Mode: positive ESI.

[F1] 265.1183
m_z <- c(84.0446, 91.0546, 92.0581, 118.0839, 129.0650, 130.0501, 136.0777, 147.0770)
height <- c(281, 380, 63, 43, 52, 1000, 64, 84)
annotation <- c("C4H6NO+", "C7H7+ benzyl/tropylium", NA, NA, "C5H9N2O2+", "C5H8NO3+ from *C(CCC(N)=O)C(=O)O", NA, "C5H11N2O3+ from *NC(CCC(N)=O)C(=O)O")
What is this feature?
Phenylacetylglutamine, C13H16N2O4, [M+H]+, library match (level 2). SMILES NC(=O)CCC(NC(=O)Cc1ccccc1)C(=O)O. Class: Organic acids and derivatives > Carboxylic acids and derivatives. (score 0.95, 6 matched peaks). tR 128 s.

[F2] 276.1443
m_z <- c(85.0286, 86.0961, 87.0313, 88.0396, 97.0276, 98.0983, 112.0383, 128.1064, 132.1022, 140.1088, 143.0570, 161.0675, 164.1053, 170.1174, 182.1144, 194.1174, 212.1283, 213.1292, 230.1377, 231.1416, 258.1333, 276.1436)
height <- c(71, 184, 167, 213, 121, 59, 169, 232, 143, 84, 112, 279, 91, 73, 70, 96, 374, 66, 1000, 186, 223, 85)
annotation <- c("C4H5O2+", "C5H12N+", NA, "C3H6NO2+", "C5H5O2+", NA, "C5H6NO2+", "C7H14NO+", "C6H14NO2+", NA, NA, NA, NA, "C9H16NO2+", NA, "C11H16NO2+", "C11H18NO3+", NA, "C11H20NO4+", NA, "C12H20NO5+", "precursor")
What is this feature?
Ion formula C12H22NO6+; adduct and structure open. Class: Carboxylic acids and derivatives. tR 23 s.
Candidates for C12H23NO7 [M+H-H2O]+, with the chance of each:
  CC(C)CC(NCC(=O)C(O)C(O)C(O)CO)C(=O)O: 18%
  CC(C)CC(NC(C=O)C(O)C(O)C(O)CO)C(=O)O: 16%
  not listed: 66%

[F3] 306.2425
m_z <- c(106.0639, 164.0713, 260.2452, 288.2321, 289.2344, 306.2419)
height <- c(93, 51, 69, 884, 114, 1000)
annotation <- c(NA, "C9H10NO2+", NA, "C19H30NO+", NA, "precursor")
Best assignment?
Ion formula C19H32NO2+; adduct and structure open. tR 321 s.

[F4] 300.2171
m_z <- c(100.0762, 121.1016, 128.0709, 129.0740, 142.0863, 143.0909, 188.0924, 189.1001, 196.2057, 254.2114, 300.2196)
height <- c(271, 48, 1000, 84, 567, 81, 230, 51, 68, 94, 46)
annotation <- c("C5H10NO+", "C9H13+", "C6H10NO2+", NA, "C7H12NO2+", NA, "C8H14NO4+", NA, "C13H26N+", "C15H28NO2+", "precursor")
Which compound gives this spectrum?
Likely formula C16H29NO4 ([M+H]+, ion C16H30NO4+). Class: Carboxylic acids and derivatives. tR 302 s.
Candidates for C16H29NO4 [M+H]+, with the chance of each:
  4-(2-ethylhexoxy)-4-oxo-2-pyrrolidin-1-ylbutanoic acid, CCCCC(CC)COC(=O)CC(C(=O)O)N1CCCC1: 22%
  CCCCC(CC)COC(=O)CCN1CCCC1C(=O)O (in silico): 8%
  not listed: 70%

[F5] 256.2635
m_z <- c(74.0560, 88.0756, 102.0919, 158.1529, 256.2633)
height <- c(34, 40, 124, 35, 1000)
annotation <- c(NA, "C4H10NO+", "C5H12NO+", "C9H20NO+", "precursor")
Which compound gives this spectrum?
Likely formula C16H33NO ([M+H]+, ion C16H34NO+). tR 498 s.
Candidates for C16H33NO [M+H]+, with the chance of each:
  N-heptylnonanamide, CCCCCCCCC(=O)NCCCCCCC: 30%
  Palmitamide, CCCCCCCCCCCCCCCC(N)=O: 11%
  N-heptyl-7-methyloctanamide, CCCCCCCNC(=O)CCCCCC(C)C: 10%
  N-tetradecylacetamide, CCCCCCCCCCCCCCNC(C)=O: 4%
  not listed: 45%

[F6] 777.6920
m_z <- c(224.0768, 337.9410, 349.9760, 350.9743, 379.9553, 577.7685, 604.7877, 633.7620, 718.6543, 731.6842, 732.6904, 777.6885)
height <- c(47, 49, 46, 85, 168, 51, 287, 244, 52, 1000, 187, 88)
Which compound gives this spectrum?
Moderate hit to Thyroxine, NC(Cc1cc(I)c(Oc2cc(I)c(O)c(I)c2)c(I)c1)C(=O)O; C15H11I4NO4 as [M+H]+. The formula is firmer than the structure. Belongs to Organic acids and derivatives / Carboxylic acids and derivatives. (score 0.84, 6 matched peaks). tR 313 s.

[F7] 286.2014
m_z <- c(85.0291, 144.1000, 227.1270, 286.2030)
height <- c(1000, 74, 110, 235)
annotation <- c("C4H5O2+", NA, "C12H19O4+", "precursor")
Which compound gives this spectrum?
Ion formula C15H28NO4+; adduct and structure open. Class: Fatty Acyls. tR 252 s.

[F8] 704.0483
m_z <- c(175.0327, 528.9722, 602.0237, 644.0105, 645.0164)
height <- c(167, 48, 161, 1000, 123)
annotation <- c("C3H6F3N2O3+", NA, NA, "C15H16F2N3O23+", NA)
What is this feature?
Formula C18H20F3N3O23 ([M+H]+), rings plus double bonds: 9. No structure assigned. tR 79 s.

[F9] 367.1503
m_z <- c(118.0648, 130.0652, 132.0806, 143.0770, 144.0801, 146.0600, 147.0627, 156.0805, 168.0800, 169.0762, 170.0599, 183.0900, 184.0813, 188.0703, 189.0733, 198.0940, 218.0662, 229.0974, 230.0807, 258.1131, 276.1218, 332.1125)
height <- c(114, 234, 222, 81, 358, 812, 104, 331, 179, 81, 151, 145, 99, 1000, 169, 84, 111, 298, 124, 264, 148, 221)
annotation <- c("C8H8N+", "C9H8N+", "C9H10N+", NA, "C10H10N+", "C9H8NO+", NA, "C11H10N+", "C12H10N+", "C11H9N2+", "C11H8NO+", NA, NA, "C11H10NO2+", NA, NA, "C8H12NO6+", "C13H13N2O2+", "C13H12NO3+", "C15H16NO3+", "C15H18NO4+", "C17H18NO6+")
Which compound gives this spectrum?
Tentative: 1-beta-D-Glucopyranosyl-L-tryptophan (C17H22N2O7, [M+H]+), C(c1cn(C2OC(CO)C(O)C(O)C2O)c2ccccc12)C(N)C(=O)O, or a close isomer. Compound class: Nucleoside and nucleotide analogues. tR 56 s.

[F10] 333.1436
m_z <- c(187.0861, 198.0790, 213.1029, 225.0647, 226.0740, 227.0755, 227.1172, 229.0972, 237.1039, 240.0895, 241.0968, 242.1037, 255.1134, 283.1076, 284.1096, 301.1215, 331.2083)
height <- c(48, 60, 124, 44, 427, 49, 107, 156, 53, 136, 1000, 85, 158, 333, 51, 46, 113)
annotation <- c("C11H11N2O+", NA, "C13H13N2O+", NA, "C13H10N2O2+•", NA, "C14H15N2O+", "C13H13N2O2+", NA, "C14H12N2O2+•", "C14H13N2O2+", NA, "C15H15N2O2+", "C16H15N2O3+", NA, NA, NA)
Best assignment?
Likely formula C17H20N2O5 ([M+H]+, ion C17H21N2O5+). tR 263 s.

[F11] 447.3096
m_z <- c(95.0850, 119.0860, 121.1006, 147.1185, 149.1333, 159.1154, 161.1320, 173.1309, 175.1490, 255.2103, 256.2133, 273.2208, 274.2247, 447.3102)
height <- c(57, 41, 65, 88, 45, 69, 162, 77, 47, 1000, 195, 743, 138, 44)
annotation <- c("C7H11+", "C9H11+", "C9H13+", NA, "C11H17+", NA, "C12H17+", NA, NA, "C19H27+", NA, "C19H29O+", NA, "precursor")
What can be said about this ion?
Likely formula C27H42O5 ([M+H]+, ion C27H43O5+). Class: Steroids and steroid derivatives. tR 439 s.
Candidates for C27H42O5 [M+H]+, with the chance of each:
  CC1COC2(OC3CC4C5CCC6CC(O)CCC6(C)C5CCC4(C)C3C2C)C(O)C1=O: 30%
  CC1C2C(CC3C4CCC5CC(O)CCC5(C)C4CCC32C)OC12CCC(C(=O)O)CO2 (in silico): 4%
  not listed: 66%

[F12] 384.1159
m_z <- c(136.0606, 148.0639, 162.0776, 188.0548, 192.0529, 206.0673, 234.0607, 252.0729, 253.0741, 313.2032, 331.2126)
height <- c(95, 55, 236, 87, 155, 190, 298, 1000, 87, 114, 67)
annotation <- c("C4H10NO4+", NA, "C7H8N5+", "C7H10NO5+", "C9H8N2O3+•", "C8H8N5O2+", "C8H12NO7+", "C9H10N5O4+ from *n1cnc2c(NC(CC(=O)O)C(=O)O)ncnc21", NA, NA, NA)
Identity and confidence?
[M+H]+ of S-N6-succinyladenosine (C14H17N5O8); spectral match. O=C(O)CC(Nc1ncnc2c1ncn2C1OC(CO)C(O)C1O)C(=O)O. (Nucleosides, nucleotides, and analogues > Purine nucleosides). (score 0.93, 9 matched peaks). tR 46 s.

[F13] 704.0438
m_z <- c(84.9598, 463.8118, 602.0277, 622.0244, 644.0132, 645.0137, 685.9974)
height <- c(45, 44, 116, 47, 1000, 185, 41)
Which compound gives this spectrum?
No confident match or formula. tR 6 s.

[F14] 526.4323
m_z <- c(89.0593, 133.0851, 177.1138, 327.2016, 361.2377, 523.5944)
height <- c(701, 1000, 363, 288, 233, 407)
annotation <- c(NA, NA, NA, "C14H31O8+", NA, NA)
What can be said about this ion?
Ion formula C27H60NO8+; adduct and structure open. Class: Organooxygen compounds. tR 487 s.

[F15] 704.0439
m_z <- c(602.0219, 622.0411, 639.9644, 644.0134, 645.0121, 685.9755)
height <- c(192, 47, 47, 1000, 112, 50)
annotation <- c(NA, NA, NA, "C18H18ClF3NO19+", "C16H18ClF2N3O20+•", NA)
Best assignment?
Formula C19H21ClF3N3O20 ([M+H]+), rings plus double bonds: 9. No structure assigned. tR 5 s.

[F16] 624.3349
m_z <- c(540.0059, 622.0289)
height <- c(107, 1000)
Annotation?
Unassigned. tR 304 s.

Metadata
Organism: Homo sapiens
Mass spectrometer: maXis
Preparation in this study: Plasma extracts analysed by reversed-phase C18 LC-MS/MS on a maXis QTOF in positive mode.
Material: blood plasma
Method: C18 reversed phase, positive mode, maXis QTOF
Dataset: ONR - Human-Plasma - QTOF
